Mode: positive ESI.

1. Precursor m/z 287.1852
STRONG, 25-100% | 55.0545 [C4H7+], 83.0854 [C6H11+], 97.1012 [C7H13+], 125.0962 [C8H13O+], 189.1122 [C9H17O4+ (loss of C6H10O)], 229.1433 [C12H21O4+ (loss of C3H6O)], 287.1852 [C15H27O5+ (precursor)]
WEAK, 0-25% | 55.0180 [C3H3O+], 59.0493 [C3H7O+], 67.0543 [C5H7+], 69.0336 [C4H5O+], 69.0700 [C5H9+], 79.0542 [C6H7+], 81.0334, 81.0698 [C6H9+], 83.0490 [C5H7O+], 91.0543 [C7H7+], 91.0621, 93.0701 [C7H9+], 95.0856 [C7H11+], 105.0697 [C8H9+], 107.0856 [C8H11+], 109.1009 [C8H13+], 111.0804 [C7H11O+], 117.0698 [C9H9+], 119.0856 [C9H11+], 123.0808 [C8H11O+], 135.0806 [C9H11O+], 137.0964 [C9H13O+], 143.1066 [C8H15O2+], 147.1170, 153.0913 [C9H13O2+], 171.1018 [C9H15O3+], 193.1223 [C12H17O2+ (loss of C3H10O3)], 211.1330 [C12H19O3+ (loss of C3H8O2)], 269.1747 [C15H25O4+ (loss of H2O)]
Interpretation: Tentative composition C15H27O5+. Confidence 0.76. RT 5.4 min.

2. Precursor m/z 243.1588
STRONG, 25-100% | 69.0700 [C5H9+], 81.0699 [C6H9+], 189.1275 [C13H17O+ (loss of 3 H2O)], 207.1381 [C13H19O2+ (loss of 2 H2O)], 243.1591 [C13H23O4+ (precursor)]
WEAK, 0-25% | 55.0181 [C3H3O+], 55.0545 [C4H7+], 67.0543 [C5H7+], 79.0542 [C6H7+], 83.0490 [C5H7O+], 83.0854 [C6H11+], 91.0542 [C7H7+], 93.0699 [C7H9+], 95.0856 [C7H11+], 97.0650 [C6H9O+], 97.1013 [C7H13+], 99.0805 [C6H11O+], 105.0699 [C8H9+], 107.0858 [C8H11+], 109.0648 [C7H9O+], 111.0803 [C7H11O+], 111.1170 [C8H15+], 119.0857 [C9H11+], 121.1012 [C9H13+], 123.0805 [C8H11O+], 129.0698 [C10H9+], 133.1013 [C10H13+], 139.0757 [C8H11O2+], 139.1121 [C9H15O+], 147.1166 [C11H15+ (loss of C2H8O4)], 151.0753, 161.1324 [C12H17+ (loss of CH6O4)], 171.1172 [C13H15+ (loss of H8O4)], 179.1428 [C12H19O+ (loss of CH2O2 + H2O)], 203.1282 [C10H19O4+ (loss of C3H4)], 225.1490 [C13H21O3+ (loss of H2O)]
Interpretation: Composition C13H23O4+; not identified further. Confidence 1.00. RT 5.4 min.

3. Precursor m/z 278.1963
STRONG, 25-100% | 121.1012 [C9H13+], 139.1118 [C9H15O+], 203.1277 [C10H19O4+ (loss of C3H9NO)], 243.1590 [C13H23O4+ (loss of H2O + NH3)]
WEAK, 0-25% | 55.0544 [C4H7+], 67.0542 [C5H7+], 69.0699 [C5H9+], 79.0542 [C6H7+], 81.0698 [C6H9+], 83.0490, 83.0855 [C6H11+], 91.0707, 93.0697 [C7H9+], 95.0855 [C7H11+], 97.0648 [C6H9O+], 97.1013 [C7H13+], 111.0805, 111.1168 [C8H15+], 115.9641, 133.9747, 149.0962 [C10H13O+], 157.0856, 175.0963 [C8H15O4+], 207.1388, 225.1477, 231.9410
Interpretation: C13H28NO5+; most likely C13H24O5 as [M+NH4]+. No structure assigned. Confidence 0.99. RT 5.4 min.
Ranked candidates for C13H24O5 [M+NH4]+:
10-(3-hydroxypropoxy)-10-oxodecanoic acid, O=C(O)CCCCCCCCC(=O)OCCCO (in silico) (19%)
10-(2-hydroxypropoxy)-10-oxodecanoic acid, CC(O)COC(=O)CCCCCCCCC(=O)O (in silico) (3%)
not listed (78%)

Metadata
Species: Mus musculus
Instrument: Q Exactive
Run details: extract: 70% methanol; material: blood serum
Title: BAAT knockout mouse metabolome
